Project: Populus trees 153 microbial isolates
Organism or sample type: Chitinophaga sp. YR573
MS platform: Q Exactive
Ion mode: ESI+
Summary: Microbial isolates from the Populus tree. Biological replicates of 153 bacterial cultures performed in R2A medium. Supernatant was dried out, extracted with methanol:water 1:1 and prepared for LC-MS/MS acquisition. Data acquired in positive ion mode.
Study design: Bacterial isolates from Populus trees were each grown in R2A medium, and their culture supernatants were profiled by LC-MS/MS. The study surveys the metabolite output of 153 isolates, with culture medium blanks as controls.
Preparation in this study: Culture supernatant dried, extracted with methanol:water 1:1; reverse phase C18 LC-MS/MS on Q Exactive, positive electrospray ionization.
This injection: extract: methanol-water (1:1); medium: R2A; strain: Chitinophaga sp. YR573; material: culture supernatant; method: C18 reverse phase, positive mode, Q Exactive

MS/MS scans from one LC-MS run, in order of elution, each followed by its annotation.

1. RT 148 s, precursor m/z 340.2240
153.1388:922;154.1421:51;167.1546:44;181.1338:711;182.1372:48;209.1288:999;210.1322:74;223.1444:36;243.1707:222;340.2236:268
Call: C17H30N3O4+; most likely C17H29N3O4 as [M+H]+. No structure assigned.
Peaks:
  340.2236 = precursor
  243.1707 = C12H23N2O3+ (C5H7NO lost)
  209.1288 = C11H17N2O2+
  181.1338 = C10H17N2O+
  167.1546 = C10H19N2+
  153.1388 = C9H17N2+

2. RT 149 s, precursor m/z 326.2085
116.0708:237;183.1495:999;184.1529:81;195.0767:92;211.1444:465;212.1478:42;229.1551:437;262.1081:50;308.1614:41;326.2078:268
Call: C16H28N3O4+; most likely C16H27N3O4 as [M+H]+. No structure assigned.
Peaks:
  326.2078 = precursor
  229.1551 = C11H21N2O3+ (C5H7NO lost)
  211.1444 = C11H19N2O2+
  195.0767 = C9H11N2O3+
  183.1495 = C10H19N2O+
  116.0708 = C5H10NO2+
Candidates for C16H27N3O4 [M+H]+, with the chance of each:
  Pro-Ile-Pro, CCC(C)C(NC(=O)C1CCCN1)C(=O)N1CCCC1C(=O)O: 0.47
  Pro-Leu-Pro, CC(C)CC(NC(=O)C1CCCN1)C(=O)N1CCCC1C(=O)O: 0.14
  not listed: 0.39

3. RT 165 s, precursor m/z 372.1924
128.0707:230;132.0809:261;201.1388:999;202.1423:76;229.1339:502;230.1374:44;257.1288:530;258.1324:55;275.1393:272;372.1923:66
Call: C20H26N3O4+; most likely C20H25N3O4 as [M+H]+. No structure assigned. Likely class: Carboxylic acids and derivatives.
Peaks:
  372.1923 = precursor
  275.1393 = C15H19N2O3+ (C5H7NO lost)
  257.1288 = C15H17N2O2+
  229.1339 = C14H17N2O+
  201.1388 = C13H17N2+
  132.0809 = C9H10N+
  128.0707 = C6H10NO2+

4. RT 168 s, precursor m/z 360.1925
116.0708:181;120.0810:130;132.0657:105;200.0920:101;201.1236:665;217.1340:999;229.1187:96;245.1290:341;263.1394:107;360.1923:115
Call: C19H26N3O4+; most likely C19H25N3O4 as [M+H]+. No structure assigned. Likely class: Polypeptides.
Peaks:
  360.1923 = precursor
  263.1394 = C14H19N2O3+ (C5H7NO lost)
  245.1290 = C14H17N2O2+
  229.1187 = C10H17N2O4+
  217.1340 = C13H17N2O+
  201.1236 = C9H17N2O3+
  200.0920 = C9H14NO4+
  132.0657 = C5H10NO3+
  116.0708 = C5H10NO2+
Candidates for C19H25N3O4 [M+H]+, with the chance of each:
  Pro-Phe-Pro, O=C(NC(Cc1ccccc1)C(=O)N1CCCC1C(=O)O)C1CCCN1: 0.46
  Phe-Pro-Pro, NC(Cc1ccccc1)C(=O)N1CCCC1C(=O)N1CCCC1C(=O)O: 0.19
  not listed: 0.35

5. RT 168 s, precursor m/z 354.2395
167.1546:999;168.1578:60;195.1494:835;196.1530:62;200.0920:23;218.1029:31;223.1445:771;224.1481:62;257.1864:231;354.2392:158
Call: C18H32N3O4+; most likely C18H31N3O4 as [M+H]+. No structure assigned. Likely class: Carboxylic acids and derivatives.
Peaks:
  354.2392 = precursor
  257.1864 = C13H25N2O3+ (C5H7NO lost)
  223.1445 = C12H19N2O2+
  195.1494 = C11H19N2O+
  167.1546 = C10H19N2+

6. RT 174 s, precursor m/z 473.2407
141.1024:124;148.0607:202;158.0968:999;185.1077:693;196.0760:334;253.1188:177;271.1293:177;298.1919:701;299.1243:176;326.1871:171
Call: C24H33N4O6+; most likely C24H32N4O6 as [M+H]+. No structure assigned.
Peaks:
  326.1871 = C19H24N3O2+
  299.1243 = C13H19N2O6+
  298.1919 = C18H24N3O+
  271.1293 = C12H19N2O5+
  253.1188 = C12H17N2O4+
  196.0760 = C13H10NO+
  185.1077 = C12H13N2+
  158.0968 = C11H12N+
  148.0607 = C5H10NO4+
  141.1024 = C7H13N2O+

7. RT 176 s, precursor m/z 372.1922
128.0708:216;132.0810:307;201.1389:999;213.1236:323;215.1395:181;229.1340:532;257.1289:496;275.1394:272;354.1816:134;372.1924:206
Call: Ion formula probably C20H26N3O4+.
Peaks:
  372.1924 = precursor
  354.1816 = C20H24N3O3+ (H2O lost)
  275.1394 = C15H19N2O3+ (C5H7NO lost)
  257.1289 = C15H17N2O2+
  229.1340 = C14H17N2O+
  215.1395 = C10H19N2O3+
  213.1236 = C10H17N2O3+
  201.1389 = C13H17N2+
  132.0810 = C9H10N+
  128.0708 = C6H10NO2+

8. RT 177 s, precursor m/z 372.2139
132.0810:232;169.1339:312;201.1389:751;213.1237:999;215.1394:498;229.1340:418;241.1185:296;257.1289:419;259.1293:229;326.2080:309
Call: C17H30N3O6+; most likely C17H29N3O6 as [M+H]+. No structure assigned.
Peaks:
  326.2080 = C16H28N3O4+ (CH2O2 lost)
  259.1293 = C11H19N2O5+
  257.1289 = C15H17N2O2+
  241.1185 = C11H17N2O4+
  229.1340 = C14H17N2O+
  215.1394 = C10H19N2O3+
  213.1237 = C10H17N2O3+
  201.1389 = C13H17N2+
  169.1339 = C9H17N2O+
  132.0810 = C9H10N+

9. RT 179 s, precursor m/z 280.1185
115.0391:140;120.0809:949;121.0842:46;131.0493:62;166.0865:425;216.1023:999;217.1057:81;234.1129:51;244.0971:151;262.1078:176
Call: C14H18NO5+; most likely C14H17NO5 as [M+H]+. No structure assigned.
Peaks:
  262.1078 = C14H16NO4+ (H2O lost)
  244.0971 = C14H14NO3+ (2 H2O lost)
  234.1129 = C13H16NO3+ (CH2O2 lost)
  216.1023 = C13H14NO2+ (CH2O2 + H2O lost)
  166.0865 = C9H12NO2+
  131.0493 = C9H7O+
  115.0391 = C5H7O3+
Candidates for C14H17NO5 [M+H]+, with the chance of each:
  5-[[(1S)-1-carboxy-2-phenylethyl]amino]-5-oxopentanoic acid, O=C(O)CCCC(=O)NC(Cc1ccccc1)C(=O)O: 0.14
  CC(CC(=O)NC(Cc1ccccc1)C(=O)O)C(=O)O (in silico): 0.04
  CC(CC(=O)O)C(=O)NC(Cc1ccccc1)C(=O)O (in silico): 0.04
  not listed: 0.78

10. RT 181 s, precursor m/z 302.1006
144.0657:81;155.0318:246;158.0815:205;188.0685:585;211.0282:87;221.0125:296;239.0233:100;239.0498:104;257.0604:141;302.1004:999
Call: C14H17NNaO5+; most likely C14H17NO5 as [M+Na]+. No structure assigned. Likely class: Carboxylic acids and derivatives.
Peaks:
  302.1004 = precursor
  188.0685 = C9H11NNaO2+
  158.0815 = C7H12NO3+
  155.0318 = C5H8NaO4+
  144.0657 = C6H10NO3+

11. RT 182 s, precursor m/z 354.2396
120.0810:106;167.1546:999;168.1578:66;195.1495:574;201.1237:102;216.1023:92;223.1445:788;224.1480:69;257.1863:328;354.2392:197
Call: C18H32N3O4+; most likely C18H31N3O4 as [M+H]+. No structure assigned. Likely class: Carboxylic acids and derivatives.
Peaks:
  354.2392 = precursor
  257.1863 = C13H25N2O3+ (C5H7NO lost)
  223.1445 = C12H19N2O2+
  201.1237 = C9H17N2O3+
  195.1495 = C11H19N2O+
  167.1546 = C10H19N2+

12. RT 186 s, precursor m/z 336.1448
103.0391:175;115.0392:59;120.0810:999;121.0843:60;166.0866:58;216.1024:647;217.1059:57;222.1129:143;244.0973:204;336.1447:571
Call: The ion is C17H22NO6+.
Peaks:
  336.1447 = precursor
  244.0973 = C14H14NO3+ (C3H8O3 lost)
  222.1129 = C12H16NO3+
  216.1024 = C13H14NO2+
  166.0866 = C9H12NO2+
  115.0392 = C5H7O3+
  103.0391 = C4H7O3+
